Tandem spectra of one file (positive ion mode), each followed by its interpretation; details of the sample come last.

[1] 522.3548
* [104.108]=56 C5H14NO+
* [125.000]=14 C2H6O4P+
* [184.073]=299 C5H15NO4P+
* [339.289]=14 C21H39O3+
* [426.357]=43 C25H48NO4+ loss of CH5O3P
* [457.151]=14
* [504.344]=112 C26H51NO6P+ loss of H2O
* [520.682]=14
* [522.354]=999 precursor
Result: Fragments are those of a lysophosphatidylcholine. Mass fits LPC 18:1, C26H52NO7P, as [M+H]+. Retention 1.9 min.

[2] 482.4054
* [89.060]=61
* [133.085]=130
* [177.111]=67
* [283.175]=685 C12H27O7+
* [465.376]=168 C25H53O7+ loss of NH3
* [482.402]=999 precursor
Result: Ion C25H56NO7+, likely [M+NH4]+ of C25H52O7; structure open. Likely class: Organooxygen compounds. Retention 2.0 min.
Possible structures for C25H52O7 [M+NH4]+ (probability): CCCCCCCCCCCCCOCCOCCOCCOCCOCCOCCO, p=0.22; CCCCCCCCCCCC(C)OCCOCCOCCOCCOCCOCCO (in silico), p=0.10; something else, p=0.68

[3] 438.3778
* [89.061]=112
* [133.085]=288
* [177.111]=62
* [223.051]=41
* [239.148]=999 C10H23O6+
* [321.026]=67
* [335.176]=50
* [374.302]=122
* [377.090]=98
* [421.352]=333 C23H49O6+ loss of NH3
* [433.153]=396
* [438.378]=582 precursor
Result: Ion C23H52NO6+, likely [M+NH4]+ of C23H48O6; structure open. Likely class: Organooxygen compounds. Retention 2.1 min.
Possible structures for C23H48O6 [M+NH4]+ (probability): 2-[2-[2-[2-(2-tridecoxyethoxy)ethoxy]ethoxy]ethoxy]ethanol, CCCCCCCCCCCCCOCCOCCOCCOCCOCCO, p=0.16; CCCCCCCCCCCC(C)OCCOCCOCCOCCOCCO (in silico), p=0.06; something else, p=0.78

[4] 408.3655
* [89.062]=92
* [133.087]=366
* [149.026]=138
* [177.111]=109
* [195.123]=999 C8H19O5+
* [327.220]=84
* [369.296]=454
* [391.340]=387 C22H47O5+ loss of NH3
* [408.369]=263 precursor
Result: Ion C22H50NO5+, likely [M+NH4]+ of C22H46O5; structure open. Likely class: Organooxygen compounds. Retention 2.8 min.
Possible structures for C22H46O5 [M+NH4]+ (probability): 2-[2-[2-(2-tetradecoxyethoxy)ethoxy]ethoxy]ethanol, CCCCCCCCCCCCCCOCCOCCOCCOCCO, p=0.50; something else, p=0.50

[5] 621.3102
* [215.143]=23 C15H19O+
* [223.052]=82 C11H12O3P+
* [271.206]=58 C19H27O+
* [279.115]=84
* [335.178]=89
* [397.059]=25 C17H19O7P2+
* [433.154]=29 C19H31O7P2+
* [453.123]=138 C21H27O7P2+
* [509.185]=497 C25H35O7P2+
* [565.248]=323 C29H43O7P2+ loss of C4H8
* [621.308]=999 precursor
Result: Ion C33H51O7P2+, likely [M+H]+ of C33H50O7P2; structure open. Likely class: Benzene and substituted derivatives. Retention 4.8 min.
Possible structures for C33H50O7P2 [M+H]+ (probability): CC(C)(C)c1ccc(OP2OCC3(CO2)COP(=O)(Oc2ccc(C(C)(C)C)cc2C(C)(C)C)OC3)c(C(C)(C)C)c1, p=0.30; CC(C)(C)c1ccc(OP2(=O)OCC3(CO2)COP(=O)(c2ccc(C(C)(C)C)cc2C(C)(C)C)OC3)c(C(C)(C)C)c1 (in silico), p=0.04; something else, p=0.66

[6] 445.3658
* [57.072]=26
* [135.117]=76 C10H15+
* [137.060]=48 C8H9O2+
* [139.075]=362 C8H11O2+
* [149.133]=42 C11H17+
* [151.075]=27 C9H11O2+
* [163.148]=74 C12H19+
* [165.054]=33 C9H9O3+
* [165.093]=74
* [177.094]=29
* [193.085]=73 C11H13O3+
* [217.121]=51 C14H17O2+
* [235.149]=36 C18H19+
* [289.289]=136 C21H37+
* [307.303]=175
* [385.347]=46 C27H45O+ loss of C2H4O2
* [403.366]=29
* [409.341]=48
* [417.369]=85
* [427.357]=49 C29H47O2+ loss of H2O
* [428.361]=26
* [445.368]=999 precursor
Result: Composition C29H49O3+; not identified further. Retention 5.1 min.

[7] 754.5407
* [184.073]=353 C5H15NO4P+
* [566.486]=56
* [690.481]=81 C40H69NO6P+ loss of C2H8O2
* [701.557]=582
* [749.552]=311
* [754.536]=999 precursor
Result: PC 34:4, C42H76NO8P, [M+H]+; phosphatidylcholine by its class-specific fragments. Retention 5.6 min.

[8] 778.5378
* [184.073]=342 C5H15NO4P+
* [701.556]=142
* [749.554]=86
* [754.536]=609
* [778.536]=999 precursor
Result: [M+H]+ of PC 36:6, C44H76NO8P (rule-based lipid annotation). Retention 5.6 min.

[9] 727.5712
* [124.999]=36 C2H6O4P+
* [184.073]=616 C5H15NO4P+
* [341.302]=62
* [627.532]=389
* [727.569]=999 precursor
Result: sphingomyelin; SM 36:3;O2; C41H79N2O6P; [M+H]+. Retention 5.8 min.

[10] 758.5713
* [86.098]=22
* [125.000]=54 C2H6O4P+
* [184.073]=512 C5H15NO4P+
* [184.862]=35
* [184.959]=51
* [185.064]=50
* [185.167]=41
* [496.338]=54 C24H51NO7P+
* [502.328]=21 C26H49NO6P+
* [575.500]=22 C37H67O4+
* [756.140]=149
* [758.562]=999 precursor
Result: Lipid: PC 34:2 (C42H80NO8P, [M+H]+). Retention 6.6 min.

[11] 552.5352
* [252.269]=134 C17H34N+
* [264.268]=999 C18H34N+
* [282.279]=213 C18H36NO+
* [504.513]=57 C34H66NO+ loss of CH4O2
* [516.513]=194 C35H66NO+ loss of 2 H2O
* [534.522]=979 C35H68NO2+ loss of H2O
* [552.533]=246 precursor
Result: Cer 18:1;O2/17:0, C35H69NO3, [M+H]+; ceramide by its class-specific fragments. Retention 7.2 min.

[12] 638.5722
* [313.272]=74 C19H37O3+
* [339.289]=999 C21H39O3+
* [577.517]=222 C37H69O4+ loss of C2H7NO
* [603.532]=717 C39H71O4+ loss of H2O + NH3
* [612.553]=76 C37H74NO5+ loss of C2H2
* [621.542]=71 C39H73O5+ loss of NH3
* [638.569]=427 precursor
Result: Lipid: DG 18:1_18:1 (C39H72O5, [M+NH4]+). Retention 8.0 min.

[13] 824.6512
* [184.073]=329 C5H15NO4P+
* [787.594]=16
* [787.667]=386
* [813.682]=24
* [824.652]=999 precursor
Result: Lipid: PC O-40:4 (C48H90NO7P, [M+H]+). Retention 8.1 min.

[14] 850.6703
* [184.073]=140 C5H15NO4P+
* [791.608]=10
* [816.661]=194
* [850.668]=999 precursor
Result: [M+H]+ of PC O-42:5, C50H92NO7P (rule-based lipid annotation). Retention 8.3 min.

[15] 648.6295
* [252.268]=44 C17H34N+
* [264.268]=593 C18H34N+
* [282.279]=77 C18H36NO+
* [579.531]=44
* [604.601]=283 C40H78NO2+ loss of C2H4O
* [612.605]=84 C42H78NO+ loss of 2 H2O
* [622.609]=50 C40H80NO3+ loss of C2H2
* [630.617]=999 C42H80NO2+ loss of H2O
* [648.627]=224 precursor
Result: ceramide; Cer 18:1;O2/24:1; C42H81NO3; [M+H]+. Retention 8.5 min.

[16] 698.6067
* [295.227]=100 C18H31O3+
* [339.289]=90 C21H39O3+
* [341.304]=109 C21H41O3+
* [369.351]=999 C27H45+
* [605.548]=280 C39H73O4+ loss of C6H7N
* [640.583]=79
* [645.593]=359
* [663.568]=89 C45H75O3+ loss of H2O + NH3
* [698.606]=381 precursor
Result: Ion C45H80NO4+, likely [M+NH4]+ of C45H76O4; structure open. Likely class: Steroids and steroid derivatives. Retention 8.5 min.

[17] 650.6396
* [266.284]=51 C18H36N+
* [284.294]=108 C18H38NO+
* [302.303]=31 C18H40NO2+
* [614.615]=56
* [632.631]=734 C42H82NO2+ loss of H2O
* [650.642]=999 precursor
Result: Composition C42H84NO3+; not identified further. Likely class: Sphingolipids. Retention 8.7 min.

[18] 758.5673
* [184.072]=286 C5H15NO4P+
* [264.267]=30 C18H34N+
* [607.562]=45
* [632.631]=206
* [647.456]=174
* [647.558]=25 C41H75O5+
* [650.641]=22
* [682.599]=23
* [737.616]=141
* [737.747]=358
* [758.568]=999 precursor
Result: Level 3: PC 34:2 | C42H80NO8P | [M+H]+. Retention 8.9 min.

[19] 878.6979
* [184.073]=136 C5H15NO4P+
* [261.220]=10 C18H29O+
* [545.456]=23 C35H61O4+
* [549.488]=35 C35H65O4+
* [571.469]=12 C37H63O4+
* [599.503]=28 C39H67O4+
* [605.475]=10
* [709.552]=18 C42H78O6P+
* [809.701]=13
* [827.713]=143
* [829.709]=121
* [854.698]=223
* [862.747]=62
* [878.701]=999 precursor
Result: [M+H]+ of PC O-44:5, C52H96NO7P (rule-based lipid annotation). Retention 9.0 min.

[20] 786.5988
* [184.073]=284 C5H15NO4P+
* [369.350]=17 C27H45+
* [515.410]=21
* [721.621]=89
* [722.623]=81
* [722.709]=41
* [782.567]=339
* [786.600]=999 precursor
Result: Fragments are those of a phosphatidylcholine. Mass fits PC 36:2, C44H84NO8P, as [M+H]+. Sum composition; the individual chains are not resolved. Retention 9.1 min.

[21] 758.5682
* [184.073]=299 C5H15NO4P+
* [367.334]=20 C27H43+
* [369.351]=311 C27H45+
* [411.346]=41 C25H47O4+
* [437.361]=54 C27H49O4+
* [577.519]=51 C37H69O4+
* [647.569]=14
* [671.571]=80 C40H80O5P+ loss of C2HNO3
* [680.612]=18
* [688.588]=22
* [692.631]=13
* [703.700]=16
* [706.609]=52
* [710.638]=262
* [716.578]=20
* [716.690]=285
* [758.568]=999 precursor
Result: PC 34:2, C42H80NO8P, [M+H]+; phosphatidylcholine by its class-specific fragments. Retention 9.3 min.

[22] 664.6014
* [147.117]=60 C11H15+
* [161.131]=47
* [367.338]=67 C27H43+
* [369.351]=999 C27H45+
* [370.357]=54
* [647.580]=169 C45H75O2+ loss of NH3
Result: CE 18:3, C45H74O2, [M+NH4]+; cholesteryl ester by its class-specific fragments. Double-bond position and branching are not determined. Retention 9.4 min.

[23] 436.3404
* [57.071]=40 C4H9+
* [71.088]=89
* [149.023]=999 C8H5O3+
* [167.030]=78
* [279.158]=86 C16H23O4+
* [391.282]=179 C24H39O4+ loss of C2H7N
* [436.339]=401 precursor
Result: Ion C26H46NO4+, likely [M+NH4]+ of C26H42O4; structure open. Likely class: Benzene and substituted derivatives. Retention 9.6 min.

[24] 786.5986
* [184.072]=377 C5H15NO4P+
* [413.262]=76
* [536.432]=77 C32H58NO5+
* [784.581]=520
* [786.597]=999 precursor
Result: Level 3: PC 36:2 | C44H84NO8P | [M+H]+. Sum composition; the individual chains are not resolved. Retention 9.7 min.

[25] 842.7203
* [261.220]=13 C18H29O+
* [517.423]=13 C33H57O4+
* [519.438]=48 C33H59O4+
* [521.455]=39 C33H61O4+
* [543.439]=26 C35H59O4+
* [545.456]=195 C35H61O4+
* [547.472]=140 C35H63O4+
* [571.471]=89 C37H63O4+
* [573.485]=44 C37H65O4+
* [575.503]=10 C37H67O4+
* [597.486]=85 C39H65O4+
* [599.502]=87 C39H67O4+
* [601.518]=19 C39H69O4+
* [799.677]=19 C51H91O6+ loss of C2H5N
* [807.681]=12 C53H91O5+ loss of H2O + NH3
* [816.706]=206 C51H94NO6+ loss of C2H2
* [825.696]=99 C53H93O6+ loss of NH3
* [842.720]=999 precursor
Result: Composition C53H96NO6+; not identified further. Likely class: Glycerolipids. Retention 9.8 min.

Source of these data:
Source: Homo sapiens
Material: plasma
Data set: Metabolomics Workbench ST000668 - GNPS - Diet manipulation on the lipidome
Tags: Metabolomics Workbench, ST000668, MS analysis
